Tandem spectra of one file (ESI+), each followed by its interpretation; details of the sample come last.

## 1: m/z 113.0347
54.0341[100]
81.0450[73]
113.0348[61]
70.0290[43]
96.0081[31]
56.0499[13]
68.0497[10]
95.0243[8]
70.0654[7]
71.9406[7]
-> Level 3: related to the [M+H]+ ion of Thymine, Cc1c[nH]c(=O)[nH]c1=O, with -CH2 (-14.0157 Da). Likely C4H4N2O2, observed as [M+H]+. Probably one CH2 fewer (demethylated form or lower homolog); the site is not known. Treat the relationship as a lead only. tR 1.0 min.
Peaks:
- 54.0341 C3H4N+
- 70.0290 C3H4NO+
- 95.0243 C4H3N2O+
- 96.0081 C4H2NO2+
- 113.0348 C4H5N2O2+ (precursor)

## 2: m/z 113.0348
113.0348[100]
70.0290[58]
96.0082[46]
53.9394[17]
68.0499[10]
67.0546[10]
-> C4H5N2O2+; most likely C4H4N2O2 as [M+H]+. No structure assigned. Estimated probability 0.98. tR 1.1 min.
Peaks:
- 70.0290 C3H4NO+
- 96.0082 C4H2NO2+
- 113.0348 C4H5N2O2+ (precursor)
Candidates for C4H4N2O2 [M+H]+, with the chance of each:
- Uracil, O=c1cc[nH]c(=O)[nH]1 (37%)
- other (63%)

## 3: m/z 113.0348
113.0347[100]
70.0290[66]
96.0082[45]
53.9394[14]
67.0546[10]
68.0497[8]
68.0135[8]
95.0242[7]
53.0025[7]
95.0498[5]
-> C4H4N2O2, seen as [M+H]+. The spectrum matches Uracil, O=c1cc[nH]c(=O)[nH]1 (MSI level 2). tR 1.2 min.
Peaks:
- 53.0025 C3HO+
- 68.0135 C3H2NO+
- 70.0290 C3H4NO+
- 95.0242 C4H3N2O+
- 96.0082 C4H2NO2+
- 113.0347 C4H5N2O2+ (precursor)

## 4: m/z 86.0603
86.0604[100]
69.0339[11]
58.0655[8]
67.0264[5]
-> Ion formula C4H8NO+; adduct and structure open. Estimated probability 0.93. tR 3.0 min.
Peaks:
- 58.0655 C3H8N+
- 69.0339 C4H5O+
- 86.0604 C4H8NO+ (precursor)
Candidates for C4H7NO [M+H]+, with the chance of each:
- 3-aminobut-3-en-2-one, C=C(N)C(C)=O (28%)
- Methacrylamide, C=C(C)C(N)=O (12%)
- crotonoamide, CC=CC(N)=O (9%)
- other (51%)

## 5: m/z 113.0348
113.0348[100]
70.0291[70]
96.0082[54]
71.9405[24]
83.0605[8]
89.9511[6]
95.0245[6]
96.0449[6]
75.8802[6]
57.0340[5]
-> C4H5N2O2+; most likely C4H4N2O2 as [M+H]+. No structure assigned. Estimated probability 0.94. tR 3.9 min.
Peaks:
- 57.0340 C3H5O+
- 70.0291 C3H4NO+
- 95.0245 C4H3N2O+
- 96.0082 C4H2NO2+
- 113.0348 C4H5N2O2+ (precursor)
Candidates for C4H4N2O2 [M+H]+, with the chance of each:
- Uracil, O=c1cc[nH]c(=O)[nH]1 (30%)
- other (70%)

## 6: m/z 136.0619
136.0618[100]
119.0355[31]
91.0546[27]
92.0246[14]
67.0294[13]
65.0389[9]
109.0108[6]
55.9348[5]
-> Ion formula C5H6N5+; adduct and structure open. Class: Imidazopyrimidines. Estimated probability 1.00. tR 4.2 min.
Peaks:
- 67.0294 C3H3N2+
- 92.0246 C4H2N3+
- 119.0355 C5H3N4+
- 136.0618 C5H6N5+ (precursor)

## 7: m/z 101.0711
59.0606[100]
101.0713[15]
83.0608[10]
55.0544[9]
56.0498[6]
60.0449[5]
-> C4H9N2O+; most likely C4H8N2O as [M+H]+. No structure assigned. Estimated probability 0.89. tR 4.2 min.
Peaks:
- 56.0498 C3H6N+
- 59.0606 C2H7N2+
- 60.0449 C2H6NO+
- 83.0608 C4H7N2+
- 101.0713 C4H9N2O+ (precursor)

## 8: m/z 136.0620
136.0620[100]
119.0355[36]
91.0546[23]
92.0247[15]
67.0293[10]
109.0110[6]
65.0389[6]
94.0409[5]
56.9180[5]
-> Ion formula C5H6N5+; adduct and structure open. Estimated probability 1.00. tR 4.3 min.
Peaks:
- 67.0293 C3H3N2+
- 92.0247 C4H2N3+
- 94.0409 C4H4N3+
- 119.0355 C5H3N4+
- 136.0620 C5H6N5+ (precursor)

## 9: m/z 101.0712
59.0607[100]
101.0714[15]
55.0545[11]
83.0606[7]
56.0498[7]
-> C4H9N2O+; most likely C4H8N2O as [M+H]+. No structure assigned. Estimated probability 0.89. tR 4.4 min.
Peaks:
- 56.0498 C3H6N+
- 59.0607 C2H7N2+
- 83.0606 C4H7N2+
- 101.0714 C4H9N2O+ (precursor)

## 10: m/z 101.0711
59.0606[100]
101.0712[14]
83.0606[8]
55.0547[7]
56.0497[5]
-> C4H9N2O+; most likely C4H8N2O as [M+H]+. No structure assigned. Estimated probability 0.89. tR 4.9 min.
Peaks:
- 56.0497 C3H6N+
- 59.0606 C2H7N2+
- 83.0606 C4H7N2+
- 101.0712 C4H9N2O+ (precursor)

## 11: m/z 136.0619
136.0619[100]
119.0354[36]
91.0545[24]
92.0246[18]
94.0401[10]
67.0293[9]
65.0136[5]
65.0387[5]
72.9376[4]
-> Ion formula C5H6N5+; adduct and structure open. Estimated probability 1.00. tR 4.9 min.
Peaks:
- 65.0136 C3HN2+
- 67.0293 C3H3N2+
- 92.0246 C4H2N3+
- 94.0401 C4H4N3+
- 119.0354 C5H3N4+
- 136.0619 C5H6N5+ (precursor)

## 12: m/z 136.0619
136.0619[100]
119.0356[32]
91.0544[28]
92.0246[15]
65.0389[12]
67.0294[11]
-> Ion formula C5H6N5+; adduct and structure open. Estimated probability 1.00. tR 5.2 min.
Peaks:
- 67.0294 C3H3N2+
- 92.0246 C4H2N3+
- 119.0356 C5H3N4+
- 136.0619 C5H6N5+ (precursor)

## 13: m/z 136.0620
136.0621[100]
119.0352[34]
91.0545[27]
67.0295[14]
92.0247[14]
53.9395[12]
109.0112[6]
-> Ion formula C5H6N5+; adduct and structure open. Class: Imidazopyrimidines. Estimated probability 1.00. tR 5.4 min.
Peaks:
- 67.0295 C3H3N2+
- 92.0247 C4H2N3+
- 119.0352 C5H3N4+
- 136.0621 C5H6N5+ (precursor)

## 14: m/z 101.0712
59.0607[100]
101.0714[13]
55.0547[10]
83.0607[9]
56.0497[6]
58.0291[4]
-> C4H9N2O+; most likely C4H8N2O as [M+H]+. No structure assigned. Estimated probability 0.89. tR 5.4 min.
Peaks:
- 56.0497 C3H6N+
- 58.0291 C2H4NO+
- 59.0607 C2H7N2+
- 83.0607 C4H7N2+
- 101.0714 C4H9N2O+ (precursor)

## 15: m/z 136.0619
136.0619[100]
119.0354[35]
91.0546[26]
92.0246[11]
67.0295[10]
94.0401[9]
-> Ion formula C5H6N5+; adduct and structure open. Class: Imidazopyrimidines. Estimated probability 1.00. tR 5.5 min.
Peaks:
- 67.0295 C3H3N2+
- 92.0246 C4H2N3+
- 94.0401 C4H4N3+
- 119.0354 C5H3N4+
- 136.0619 C5H6N5+ (precursor)

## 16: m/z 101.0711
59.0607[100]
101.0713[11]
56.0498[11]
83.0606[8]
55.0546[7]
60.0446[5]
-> C4H9N2O+; most likely C4H8N2O as [M+H]+. No structure assigned. Estimated probability 0.89. tR 5.6 min.
Peaks:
- 56.0498 C3H6N+
- 59.0607 C2H7N2+
- 60.0446 C2H6NO+
- 83.0606 C4H7N2+
- 101.0713 C4H9N2O+ (precursor)

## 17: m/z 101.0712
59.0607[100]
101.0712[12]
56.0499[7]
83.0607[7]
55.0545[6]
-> C4H9N2O+; most likely C4H8N2O as [M+H]+. No structure assigned. Estimated probability 0.89. tR 5.7 min.
Peaks:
- 56.0499 C3H6N+
- 59.0607 C2H7N2+
- 83.0607 C4H7N2+
- 101.0712 C4H9N2O+ (precursor)

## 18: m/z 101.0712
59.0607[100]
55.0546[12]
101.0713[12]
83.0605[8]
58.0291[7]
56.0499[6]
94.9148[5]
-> C4H9N2O+; most likely C4H8N2O as [M+H]+. No structure assigned. Estimated probability 0.89. tR 5.8 min.
Peaks:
- 56.0499 C3H6N+
- 58.0291 C2H4NO+
- 59.0607 C2H7N2+
- 83.0605 C4H7N2+
- 101.0713 C4H9N2O+ (precursor)

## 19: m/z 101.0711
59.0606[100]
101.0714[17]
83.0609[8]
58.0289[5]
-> Ion formula C4H9N2O+; adduct and structure open. Estimated probability 0.95. tR 6.5 min.
Peaks:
- 58.0289 C2H4NO+
- 59.0606 C2H7N2+
- 83.0609 C4H7N2+
- 101.0714 C4H9N2O+ (precursor)

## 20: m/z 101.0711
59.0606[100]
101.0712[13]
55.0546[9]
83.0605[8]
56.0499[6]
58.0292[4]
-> C4H9N2O+; most likely C4H8N2O as [M+H]+. No structure assigned. Estimated probability 0.89. tR 7.0 min.
Peaks:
- 56.0499 C3H6N+
- 58.0292 C2H4NO+
- 59.0606 C2H7N2+
- 83.0605 C4H7N2+
- 101.0712 C4H9N2O+ (precursor)

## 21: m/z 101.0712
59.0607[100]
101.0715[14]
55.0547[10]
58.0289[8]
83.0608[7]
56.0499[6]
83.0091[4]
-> C4H9N2O+; most likely C4H8N2O as [M+H]+. No structure assigned. Estimated probability 0.89. tR 7.1 min.
Peaks:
- 56.0499 C3H6N+
- 58.0289 C2H4NO+
- 59.0607 C2H7N2+
- 83.0608 C4H7N2+
- 101.0715 C4H9N2O+ (precursor)

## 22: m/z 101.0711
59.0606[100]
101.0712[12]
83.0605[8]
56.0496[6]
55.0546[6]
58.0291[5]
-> C4H9N2O+; most likely C4H8N2O as [M+H]+. No structure assigned. Estimated probability 0.89. tR 7.4 min.
Peaks:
- 56.0496 C3H6N+
- 58.0291 C2H4NO+
- 59.0606 C2H7N2+
- 83.0605 C4H7N2+
- 101.0712 C4H9N2O+ (precursor)

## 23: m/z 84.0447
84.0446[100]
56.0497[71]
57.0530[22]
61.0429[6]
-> Ion formula C4H6NO+; adduct and structure open. Estimated probability 0.91. tR 7.5 min.
Peaks:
- 56.0497 C3H6N+
- 84.0446 C4H6NO+ (precursor)

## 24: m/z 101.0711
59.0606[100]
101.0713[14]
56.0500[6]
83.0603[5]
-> C4H9N2O+; most likely C4H8N2O as [M+H]+. No structure assigned. Estimated probability 0.91. tR 7.7 min.
Peaks:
- 56.0500 C3H6N+
- 59.0606 C2H7N2+
- 83.0603 C4H7N2+
- 101.0713 C4H9N2O+ (precursor)

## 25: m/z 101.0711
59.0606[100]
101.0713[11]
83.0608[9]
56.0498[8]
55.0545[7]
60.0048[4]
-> C4H9N2O+; most likely C4H8N2O as [M+H]+. No structure assigned. Estimated probability 0.89. tR 7.8 min.
Peaks:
- 56.0498 C3H6N+
- 59.0606 C2H7N2+
- 83.0608 C4H7N2+
- 101.0713 C4H9N2O+ (precursor)

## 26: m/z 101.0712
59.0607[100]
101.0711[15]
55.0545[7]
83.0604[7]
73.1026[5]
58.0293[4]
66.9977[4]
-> C4H9N2O+; most likely C4H8N2O as [M+H]+. No structure assigned. Estimated probability 0.88. tR 8.4 min.
Peaks:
- 58.0293 C2H4NO+
- 59.0607 C2H7N2+
- 83.0604 C4H7N2+
- 101.0711 C4H9N2O+ (precursor)

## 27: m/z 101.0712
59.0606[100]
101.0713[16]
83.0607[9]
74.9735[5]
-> Ion formula C4H9N2O+; adduct and structure open. Estimated probability 0.98. tR 9.1 min.
Peaks:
- 59.0606 C2H7N2+
- 83.0607 C4H7N2+
- 101.0713 C4H9N2O+ (precursor)

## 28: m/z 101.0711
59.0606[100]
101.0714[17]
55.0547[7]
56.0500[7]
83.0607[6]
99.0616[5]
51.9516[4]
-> C4H9N2O+; most likely C4H8N2O as [M+H]+. No structure assigned. Estimated probability 0.89. tR 9.7 min.
Peaks:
- 56.0500 C3H6N+
- 59.0606 C2H7N2+
- 83.0607 C4H7N2+
- 101.0714 C4H9N2O+ (precursor)

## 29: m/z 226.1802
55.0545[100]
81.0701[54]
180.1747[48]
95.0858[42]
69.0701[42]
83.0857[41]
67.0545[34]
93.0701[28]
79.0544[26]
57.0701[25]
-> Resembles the [M+H-H2O]+ spectrum of FA 13:1;O2 (m/z 227.1642); the precursor differs by +HN -O. That gives C13H24NO2+. Likely change: O replaced by NH (such as acid to amide). The formula is firmer than the structure. tR 10.1 min.
Peaks:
- 55.0545 C4H7+
- 57.0701 C4H9+
- 67.0545 C5H7+
- 69.0701 C5H9+
- 79.0544 C6H7+
- 81.0701 C6H9+
- 83.0857 C6H11+
- 93.0701 C7H9+
- 95.0858 C7H11+
- 180.1747 C12H22N+

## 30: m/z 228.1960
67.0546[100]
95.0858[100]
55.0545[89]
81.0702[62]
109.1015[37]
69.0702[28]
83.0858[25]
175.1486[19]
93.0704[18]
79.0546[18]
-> Ion formula C13H26NO2+; adduct and structure open. Estimated probability 1.00. tR 10.7 min.
Peaks:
- 55.0545 C4H7+
- 67.0546 C5H7+
- 69.0702 C5H9+
- 79.0546 C6H7+
- 81.0702 C6H9+
- 83.0858 C6H11+
- 93.0704 C7H9+
- 95.0858 C7H11+
- 109.1015 C8H13+
- 175.1486 C13H19+

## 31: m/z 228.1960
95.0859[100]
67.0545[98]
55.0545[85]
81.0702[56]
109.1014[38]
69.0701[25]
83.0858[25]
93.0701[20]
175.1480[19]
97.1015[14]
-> Ion formula C13H26NO2+; adduct and structure open. Estimated probability 1.00. tR 10.8 min.
Peaks:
- 55.0545 C4H7+
- 67.0545 C5H7+
- 69.0701 C5H9+
- 81.0702 C6H9+
- 83.0858 C6H11+
- 93.0701 C7H9+
- 95.0859 C7H11+
- 97.1015 C7H13+
- 109.1014 C8H13+
- 175.1480 C13H19+

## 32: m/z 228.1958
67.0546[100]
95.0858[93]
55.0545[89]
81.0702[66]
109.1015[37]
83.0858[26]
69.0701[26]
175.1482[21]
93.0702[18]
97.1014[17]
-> Ion formula C13H26NO2+; adduct and structure open. Estimated probability 1.00. tR 11.1 min.
Peaks:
- 55.0545 C4H7+
- 67.0546 C5H7+
- 69.0701 C5H9+
- 81.0702 C6H9+
- 83.0858 C6H11+
- 93.0702 C7H9+
- 95.0858 C7H11+
- 97.1014 C7H13+
- 109.1015 C8H13+
- 175.1482 C13H19+

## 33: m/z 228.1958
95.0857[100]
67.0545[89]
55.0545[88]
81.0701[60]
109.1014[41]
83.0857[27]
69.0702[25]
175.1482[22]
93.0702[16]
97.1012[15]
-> Ion formula C13H26NO2+; adduct and structure open. Estimated probability 1.00. tR 11.4 min.
Peaks:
- 55.0545 C4H7+
- 67.0545 C5H7+
- 69.0702 C5H9+
- 81.0701 C6H9+
- 83.0857 C6H11+
- 93.0702 C7H9+
- 95.0857 C7H11+
- 97.1012 C7H13+
- 109.1014 C8H13+
- 175.1482 C13H19+

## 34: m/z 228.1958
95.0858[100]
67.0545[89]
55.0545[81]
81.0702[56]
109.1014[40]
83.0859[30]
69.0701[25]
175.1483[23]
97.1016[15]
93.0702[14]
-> Ion formula C13H26NO2+; adduct and structure open. Estimated probability 1.00. tR 11.5 min.
Peaks:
- 55.0545 C4H7+
- 67.0545 C5H7+
- 69.0701 C5H9+
- 81.0702 C6H9+
- 83.0859 C6H11+
- 93.0702 C7H9+
- 95.0858 C7H11+
- 97.1016 C7H13+
- 109.1014 C8H13+
- 175.1483 C13H19+

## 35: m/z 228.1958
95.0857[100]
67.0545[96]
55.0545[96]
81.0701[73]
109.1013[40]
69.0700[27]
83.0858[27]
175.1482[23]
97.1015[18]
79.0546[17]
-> Ion formula C13H26NO2+; adduct and structure open. Estimated probability 1.00. tR 11.6 min.
Peaks:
- 55.0545 C4H7+
- 67.0545 C5H7+
- 69.0700 C5H9+
- 79.0546 C6H7+
- 81.0701 C6H9+
- 83.0858 C6H11+
- 95.0857 C7H11+
- 97.1015 C7H13+
- 109.1013 C8H13+
- 175.1482 C13H19+

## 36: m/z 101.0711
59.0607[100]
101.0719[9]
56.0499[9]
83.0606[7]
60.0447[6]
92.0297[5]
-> C4H9N2O+; most likely C4H8N2O as [M+H]+. No structure assigned. Estimated probability 0.81. tR 11.6 min.
Peaks:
- 56.0499 C3H6N+
- 59.0607 C2H7N2+
- 60.0447 C2H6NO+
- 83.0606 C4H7N2+
- 101.0719 C4H9N2O+ (precursor)
Candidates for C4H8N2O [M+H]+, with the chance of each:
- N-(1-aminoethylidene)acetamide, CC(=O)N=C(C)N (20%)
- N-(methyliminomethyl)acetamide, CN=CNC(C)=O (5%)
- other (75%)

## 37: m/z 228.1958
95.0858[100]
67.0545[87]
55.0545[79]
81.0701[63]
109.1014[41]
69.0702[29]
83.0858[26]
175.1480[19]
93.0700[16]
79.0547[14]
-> Ion formula C13H26NO2+; adduct and structure open. Estimated probability 1.00. tR 11.7 min.
Peaks:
- 55.0545 C4H7+
- 67.0545 C5H7+
- 69.0702 C5H9+
- 79.0547 C6H7+
- 81.0701 C6H9+
- 83.0858 C6H11+
- 93.0700 C7H9+
- 95.0858 C7H11+
- 109.1014 C8H13+
- 175.1480 C13H19+

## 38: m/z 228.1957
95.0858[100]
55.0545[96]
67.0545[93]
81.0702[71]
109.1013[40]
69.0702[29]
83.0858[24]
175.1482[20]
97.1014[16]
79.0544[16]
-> Ion formula C13H26NO2+; adduct and structure open. Estimated probability 1.00. tR 11.9 min.
Peaks:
- 55.0545 C4H7+
- 67.0545 C5H7+
- 69.0702 C5H9+
- 79.0544 C6H7+
- 81.0702 C6H9+
- 83.0858 C6H11+
- 95.0858 C7H11+
- 97.1014 C7H13+
- 109.1013 C8H13+
- 175.1482 C13H19+

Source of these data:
Acquired on: Orbitrap Fusion Lumos
Preparation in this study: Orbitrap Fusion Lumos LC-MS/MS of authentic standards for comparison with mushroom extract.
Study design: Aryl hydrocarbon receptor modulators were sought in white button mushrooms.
Sample metadata: run type: standard; material: 2,2-dithiobis(benzothiazole)
Title: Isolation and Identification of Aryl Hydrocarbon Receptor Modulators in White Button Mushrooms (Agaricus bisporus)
